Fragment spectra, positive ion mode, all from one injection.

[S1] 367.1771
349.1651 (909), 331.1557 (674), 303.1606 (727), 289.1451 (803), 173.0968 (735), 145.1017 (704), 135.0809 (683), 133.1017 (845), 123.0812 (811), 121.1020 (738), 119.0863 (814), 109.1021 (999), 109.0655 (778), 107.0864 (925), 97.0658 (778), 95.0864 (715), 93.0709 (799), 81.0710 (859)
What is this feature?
Ion formula C19H27O7+; adduct and structure open. Confidence 1.00. Observed at 453 s.
Annotated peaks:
  81.0710 C6H9+
  93.0709 C7H9+
  95.0864 C7H11+
  97.0658 C6H9O+
  107.0864 C8H11+
  109.0655 C7H9O+
  109.1021 C8H13+
  119.0863 C9H11+
  145.1017 C11H13+
  173.0968 C12H13O+
  289.1451 C17H21O4+
  303.1606 C18H23O4+
  331.1557 C19H23O5+
  349.1651 C19H25O6+

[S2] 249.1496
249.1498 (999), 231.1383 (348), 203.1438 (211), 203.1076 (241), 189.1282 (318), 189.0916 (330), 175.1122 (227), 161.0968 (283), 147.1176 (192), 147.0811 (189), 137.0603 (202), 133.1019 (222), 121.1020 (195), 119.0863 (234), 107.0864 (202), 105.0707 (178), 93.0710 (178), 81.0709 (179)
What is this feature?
Ion C15H21O3+, likely [M+H]+ of C15H20O3; structure open. Confidence 0.82. Observed at 455 s.
Annotated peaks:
  81.0709 C6H9+
  93.0710 C7H9+
  105.0707 C8H9+
  107.0864 C8H11+
  119.0863 C9H11+
  137.0603 C8H9O2+
  147.0811 C10H11O+
  147.1176 C11H15+
  161.0968 C11H13O+
  175.1122 C12H15O+
  189.0916 C12H13O2+
  189.1282 C13H17O+
  203.1076 C13H15O2+
  203.1438 C14H19O+
  231.1383 C15H19O2+
  249.1498 C15H21O3+ (precursor)

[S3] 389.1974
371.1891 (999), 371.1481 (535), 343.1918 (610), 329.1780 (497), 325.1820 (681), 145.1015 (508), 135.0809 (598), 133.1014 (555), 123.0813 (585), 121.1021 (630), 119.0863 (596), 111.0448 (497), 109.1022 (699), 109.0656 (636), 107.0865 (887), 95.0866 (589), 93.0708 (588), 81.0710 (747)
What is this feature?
No confident match or formula. Observed at 455 s.

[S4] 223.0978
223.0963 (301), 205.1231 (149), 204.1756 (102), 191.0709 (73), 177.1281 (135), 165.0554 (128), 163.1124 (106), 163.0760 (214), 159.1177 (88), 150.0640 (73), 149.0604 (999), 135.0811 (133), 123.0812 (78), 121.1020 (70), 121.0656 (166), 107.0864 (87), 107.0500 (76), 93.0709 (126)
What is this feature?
Ion formula C12H15O4+; adduct and structure open. Confidence 1.00. Observed at 455 s.
Annotated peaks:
  93.0709 C7H9+
  107.0500 C7H7O+
  107.0864 C8H11+
  121.0656 C8H9O+
  149.0604 C9H9O2+
  163.0760 C10H11O2+
  165.0554 C9H9O3+
  191.0709 C11H11O3+
  223.0963 C12H15O4+ (precursor)

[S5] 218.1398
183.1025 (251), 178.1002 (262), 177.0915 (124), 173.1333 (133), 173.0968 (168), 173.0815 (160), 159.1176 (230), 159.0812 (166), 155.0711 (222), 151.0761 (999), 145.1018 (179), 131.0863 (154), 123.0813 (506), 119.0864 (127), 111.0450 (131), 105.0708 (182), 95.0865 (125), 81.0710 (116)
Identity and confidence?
Ion C10H20NO4+, likely [M+NH4]+ of C10H16O4; structure open. Confidence 1.00. Observed at 456 s.
Annotated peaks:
  81.0710 C6H9+
  95.0865 C7H11+
  105.0708 C8H9+
  111.0450 C6H7O2+
  119.0864 C9H11+
  151.0761 C9H11O2+
  155.0711 C8H11O3+
  173.0815 C8H13O4+
  183.1025 C10H15O3+

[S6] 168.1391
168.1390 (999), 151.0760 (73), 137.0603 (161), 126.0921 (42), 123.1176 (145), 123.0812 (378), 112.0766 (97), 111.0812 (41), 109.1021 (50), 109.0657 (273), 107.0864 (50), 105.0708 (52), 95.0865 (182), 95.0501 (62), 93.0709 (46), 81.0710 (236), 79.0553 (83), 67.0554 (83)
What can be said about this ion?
Ion formula C10H18NO+; adduct and structure open. Confidence 1.00. Observed at 456 s.
Annotated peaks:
  67.0554 C5H7+
  79.0553 C6H7+
  81.0710 C6H9+
  93.0709 C7H9+
  95.0501 C6H7O+
  95.0865 C7H11+
  105.0708 C8H9+
  107.0864 C8H11+
  109.0657 C7H9O+
  109.1021 C8H13+
  111.0812 C7H11O+
  112.0766 C6H10NO+
  123.1176 C9H15+
  126.0921 C7H12NO+
  168.1390 C10H18NO+ (precursor)

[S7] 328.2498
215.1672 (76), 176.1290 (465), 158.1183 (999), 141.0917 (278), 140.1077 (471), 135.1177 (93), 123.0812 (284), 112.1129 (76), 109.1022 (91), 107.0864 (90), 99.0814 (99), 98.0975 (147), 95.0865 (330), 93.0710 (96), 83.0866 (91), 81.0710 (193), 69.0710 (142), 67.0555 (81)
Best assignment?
Unassigned. Observed at 457 s.

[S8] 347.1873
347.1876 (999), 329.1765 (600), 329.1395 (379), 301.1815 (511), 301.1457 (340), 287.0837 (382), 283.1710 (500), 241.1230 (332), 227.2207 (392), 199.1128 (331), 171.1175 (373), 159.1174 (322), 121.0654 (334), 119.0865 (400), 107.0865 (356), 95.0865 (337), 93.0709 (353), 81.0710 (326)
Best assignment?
Ion formula C20H27O5+; adduct and structure open. Confidence 1.00. Observed at 458 s.
Annotated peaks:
  81.0710 C6H9+
  93.0709 C7H9+
  95.0865 C7H11+
  107.0865 C8H11+
  119.0865 C9H11+
  121.0654 C8H9O+
  159.1174 C12H15+
  171.1175 C13H15+
  199.1128 C14H15O+
  241.1230 C16H17O2+
  283.1710 C19H23O2+
  301.1457 C18H21O4+
  301.1815 C19H25O3+
  329.1765 C20H25O4+
  347.1876 C20H27O5+ (precursor)

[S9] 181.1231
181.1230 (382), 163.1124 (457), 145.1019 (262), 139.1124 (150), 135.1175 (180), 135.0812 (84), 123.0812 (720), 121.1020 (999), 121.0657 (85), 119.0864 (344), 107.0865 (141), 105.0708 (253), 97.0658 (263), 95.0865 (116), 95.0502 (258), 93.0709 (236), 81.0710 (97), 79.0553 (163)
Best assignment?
Ion formula C11H17O2+; adduct and structure open. Confidence 1.00. Observed at 460 s.
Annotated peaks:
  79.0553 C6H7+
  81.0710 C6H9+
  93.0709 C7H9+
  95.0502 C6H7O+
  95.0865 C7H11+
  97.0658 C6H9O+
  105.0708 C8H9+
  107.0865 C8H11+
  119.0864 C9H11+
  121.0657 C8H9O+
  135.1175 C10H15+
  139.1124 C9H15O+
  145.1019 C11H13+
  163.1124 C11H15O+
  181.1230 C11H17O2+ (precursor)

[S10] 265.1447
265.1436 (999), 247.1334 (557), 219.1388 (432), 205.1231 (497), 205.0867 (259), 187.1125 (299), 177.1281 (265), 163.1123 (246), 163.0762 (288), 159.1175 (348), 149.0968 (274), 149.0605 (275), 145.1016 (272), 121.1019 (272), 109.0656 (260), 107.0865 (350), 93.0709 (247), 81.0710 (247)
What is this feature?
Ion formula C15H21O4+; adduct and structure open. Confidence 1.00. Observed at 461 s.
Annotated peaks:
  81.0710 C6H9+
  93.0709 C7H9+
  107.0865 C8H11+
  109.0656 C7H9O+
  145.1016 C11H13+
  149.0605 C9H9O2+
  149.0968 C10H13O+
  159.1175 C12H15+
  163.0762 C10H11O2+
  163.1123 C11H15O+
  177.1281 C12H17O+
  187.1125 C13H15O+
  205.0867 C12H13O3+
  205.1231 C13H17O2+
  219.1388 C14H19O2+
  247.1334 C15H19O3+
  265.1436 C15H21O4+ (precursor)

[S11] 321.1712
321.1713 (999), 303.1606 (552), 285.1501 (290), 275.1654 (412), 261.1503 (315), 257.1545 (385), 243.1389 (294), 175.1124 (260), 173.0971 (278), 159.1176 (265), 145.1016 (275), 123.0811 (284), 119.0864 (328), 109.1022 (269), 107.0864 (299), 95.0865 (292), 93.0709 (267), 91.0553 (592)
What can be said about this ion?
Ion C18H25O5+, likely [M+H]+ of C18H24O5; structure open. Confidence 0.87. Observed at 461 s.
Annotated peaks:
  91.0553 C7H7+
  93.0709 C7H9+
  95.0865 C7H11+
  107.0864 C8H11+
  109.1022 C8H13+
  119.0864 C9H11+
  145.1016 C11H13+
  159.1176 C12H15+
  173.0971 C12H13O+
  175.1124 C12H15O+
  243.1389 C16H19O2+
  257.1545 C17H21O2+
  261.1503 C16H21O3+
  275.1654 C17H23O3+
  285.1501 C18H21O3+
  303.1606 C18H23O4+
  321.1713 C18H25O5+ (precursor)

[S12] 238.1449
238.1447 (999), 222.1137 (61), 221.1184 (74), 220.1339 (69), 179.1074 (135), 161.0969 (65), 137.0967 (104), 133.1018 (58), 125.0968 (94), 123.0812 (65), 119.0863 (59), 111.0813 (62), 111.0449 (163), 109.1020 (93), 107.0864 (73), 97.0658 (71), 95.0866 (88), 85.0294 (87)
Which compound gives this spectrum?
Ion formula C13H20NO3+; adduct and structure open. Confidence 1.00. Observed at 462 s.
Annotated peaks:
  85.0294 C4H5O2+
  95.0866 C7H11+
  97.0658 C6H9O+
  107.0864 C8H11+
  109.1020 C8H13+
  111.0449 C6H7O2+
  111.0813 C7H11O+
  119.0863 C9H11+
  125.0968 C8H13O+
  137.0967 C9H13O+
  161.0969 C11H13O+
  179.1074 C11H15O2+
  220.1339 C13H18NO2+
  221.1184 C13H17O3+
  222.1137 C12H16NO3+
  238.1447 C13H20NO3+ (precursor)

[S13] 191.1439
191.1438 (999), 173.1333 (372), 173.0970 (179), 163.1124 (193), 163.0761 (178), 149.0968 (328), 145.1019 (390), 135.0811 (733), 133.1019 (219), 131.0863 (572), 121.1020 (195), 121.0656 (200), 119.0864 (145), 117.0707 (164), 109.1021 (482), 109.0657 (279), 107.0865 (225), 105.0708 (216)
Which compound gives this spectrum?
Ion formula C13H19O+; adduct and structure open. Confidence 1.00. Observed at 462 s.
Annotated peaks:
  105.0708 C8H9+
  107.0865 C8H11+
  109.0657 C7H9O+
  109.1021 C8H13+
  117.0707 C9H9+
  119.0864 C9H11+
  121.0656 C8H9O+
  131.0863 C10H11+
  145.1019 C11H13+
  149.0968 C10H13O+
  163.1124 C11H15O+
  173.1333 C13H17+
  191.1438 C13H19O+ (precursor)

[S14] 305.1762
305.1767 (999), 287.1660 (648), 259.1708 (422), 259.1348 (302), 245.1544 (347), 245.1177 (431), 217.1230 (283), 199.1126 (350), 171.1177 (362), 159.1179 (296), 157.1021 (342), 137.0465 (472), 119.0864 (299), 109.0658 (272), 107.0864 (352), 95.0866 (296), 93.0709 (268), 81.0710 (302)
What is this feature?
Ion formula C18H25O4+; adduct and structure open. Confidence 1.00. Observed at 463 s.
Annotated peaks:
  81.0710 C6H9+
  93.0709 C7H9+
  95.0866 C7H11+
  107.0864 C8H11+
  109.0658 C7H9O+
  119.0864 C9H11+
  157.1021 C12H13+
  159.1179 C12H15+
  171.1177 C13H15+
  199.1126 C14H15O+
  217.1230 C14H17O2+
  245.1177 C15H17O3+
  245.1544 C16H21O2+
  259.1348 C16H19O3+
  259.1708 C17H23O2+
  287.1660 C18H23O3+
  305.1767 C18H25O4+ (precursor)

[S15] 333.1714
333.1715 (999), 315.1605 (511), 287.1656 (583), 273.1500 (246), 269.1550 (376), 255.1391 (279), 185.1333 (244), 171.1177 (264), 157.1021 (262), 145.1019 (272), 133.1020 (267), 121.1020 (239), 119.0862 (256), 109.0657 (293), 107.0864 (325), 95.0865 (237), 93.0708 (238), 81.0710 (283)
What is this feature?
Ion formula C19H25O5+; adduct and structure open. Confidence 1.00. Observed at 463 s.
Annotated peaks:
  81.0710 C6H9+
  93.0708 C7H9+
  95.0865 C7H11+
  107.0864 C8H11+
  109.0657 C7H9O+
  119.0862 C9H11+
  145.1019 C11H13+
  157.1021 C12H13+
  171.1177 C13H15+
  185.1333 C14H17+
  255.1391 C17H19O2+
  269.1550 C18H21O2+
  273.1500 C17H21O3+
  287.1656 C18H23O3+
  315.1605 C19H23O4+
  333.1715 C19H25O5+ (precursor)

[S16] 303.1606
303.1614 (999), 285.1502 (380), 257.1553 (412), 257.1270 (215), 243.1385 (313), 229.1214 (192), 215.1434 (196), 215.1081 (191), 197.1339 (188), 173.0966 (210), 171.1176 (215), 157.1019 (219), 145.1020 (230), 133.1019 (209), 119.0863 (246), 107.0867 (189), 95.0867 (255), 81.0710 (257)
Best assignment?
Ion formula C18H23O4+; adduct and structure open. Confidence 1.00. Observed at 464 s.
Annotated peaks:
  81.0710 C6H9+
  95.0867 C7H11+
  107.0867 C8H11+
  119.0863 C9H11+
  145.1020 C11H13+
  157.1019 C12H13+
  171.1176 C13H15+
  173.0966 C12H13O+
  197.1339 C15H17+
  215.1081 C14H15O2+
  215.1434 C15H19O+
  243.1385 C16H19O2+
  257.1553 C17H21O2+
  285.1502 C18H21O3+
  303.1614 C18H23O4+ (precursor)

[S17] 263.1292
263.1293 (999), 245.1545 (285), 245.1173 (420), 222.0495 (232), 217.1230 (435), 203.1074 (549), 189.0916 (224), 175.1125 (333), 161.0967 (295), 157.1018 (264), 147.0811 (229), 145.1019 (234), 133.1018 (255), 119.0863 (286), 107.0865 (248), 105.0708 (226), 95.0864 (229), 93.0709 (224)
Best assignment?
Ion formula C15H19O4+; adduct and structure open. Confidence 1.00. Observed at 465 s.
Annotated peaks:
  93.0709 C7H9+
  95.0864 C7H11+
  105.0708 C8H9+
  107.0865 C8H11+
  119.0863 C9H11+
  145.1019 C11H13+
  147.0811 C10H11O+
  157.1018 C12H13+
  161.0967 C11H13O+
  175.1125 C12H15O+
  189.0916 C12H13O2+
  203.1074 C13H15O2+
  217.1230 C14H17O2+
  263.1293 C15H19O4+ (precursor)

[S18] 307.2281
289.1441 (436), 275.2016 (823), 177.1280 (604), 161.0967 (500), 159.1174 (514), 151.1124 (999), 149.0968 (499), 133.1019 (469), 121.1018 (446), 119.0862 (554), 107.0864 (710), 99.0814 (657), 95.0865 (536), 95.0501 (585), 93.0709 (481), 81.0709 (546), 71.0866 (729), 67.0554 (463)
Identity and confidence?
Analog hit: FA 18:3;O2 | [M+H-H2O]+ | delta +14.0157 | +CH2. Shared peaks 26, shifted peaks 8. That gives C19H31O3+. The link is tentative. Observed at 466 s.
Annotated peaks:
  67.0554 C5H7+
  71.0866 C5H11+
  81.0709 C6H9+
  93.0709 C7H9+
  95.0501 C6H7O+
  95.0865 C7H11+
  99.0814 C6H11O+
  107.0864 C8H11+
  119.0862 C9H11+
  149.0968 C10H13O+
  151.1124 C10H15O+
  159.1174 C12H15+
  161.0967 C11H13O+
  177.1280 C12H17O+
  275.2016 C18H27O2+

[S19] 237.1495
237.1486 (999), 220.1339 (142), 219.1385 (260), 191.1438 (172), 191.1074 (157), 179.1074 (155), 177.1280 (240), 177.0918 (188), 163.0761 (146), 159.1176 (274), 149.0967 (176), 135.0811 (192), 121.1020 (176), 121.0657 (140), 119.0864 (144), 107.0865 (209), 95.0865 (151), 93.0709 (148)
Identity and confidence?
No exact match. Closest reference: Walleminone, C=C1CC(O)C(O)C(C)C(=O)CC2C1CC2(C)C ([M+H-H2O]+ 235.1693), shifted by +1.9793 (+O -CH2). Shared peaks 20, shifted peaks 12. That gives C14H21O3+. Treat the relationship as a lead only. Observed at 466 s.
Annotated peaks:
  93.0709 C7H9+
  95.0865 C7H11+
  107.0865 C8H11+
  119.0864 C9H11+
  121.0657 C8H9O+
  149.0967 C10H13O+
  159.1176 C12H15+
  163.0761 C10H11O2+
  177.0918 C11H13O2+
  177.1280 C12H17O+
  179.1074 C11H15O2+
  191.1438 C13H19O+
  219.1385 C14H19O2+
  237.1486 C14H21O3+ (precursor)

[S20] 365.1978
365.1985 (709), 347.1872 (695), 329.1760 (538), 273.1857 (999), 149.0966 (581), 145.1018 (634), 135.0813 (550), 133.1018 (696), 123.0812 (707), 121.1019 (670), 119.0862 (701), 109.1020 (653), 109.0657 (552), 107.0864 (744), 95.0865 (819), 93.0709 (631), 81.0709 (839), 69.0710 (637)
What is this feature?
Ion formula C20H29O6+; adduct and structure open. Confidence 0.99. Observed at 468 s.
Annotated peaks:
  69.0710 C5H9+
  81.0709 C6H9+
  93.0709 C7H9+
  95.0865 C7H11+
  107.0864 C8H11+
  109.0657 C7H9O+
  109.1020 C8H13+
  119.0862 C9H11+
  145.1018 C11H13+
  149.0966 C10H13O+
  273.1857 C18H25O2+
  329.1760 C20H25O4+
  347.1872 C20H27O5+
  365.1985 C20H29O6+ (precursor)

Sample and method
Listed for the study as a whole: Synechococcus, environmental samples
Mass spectrometer: Q Exactive
Method: Pos mode, MS2
Project: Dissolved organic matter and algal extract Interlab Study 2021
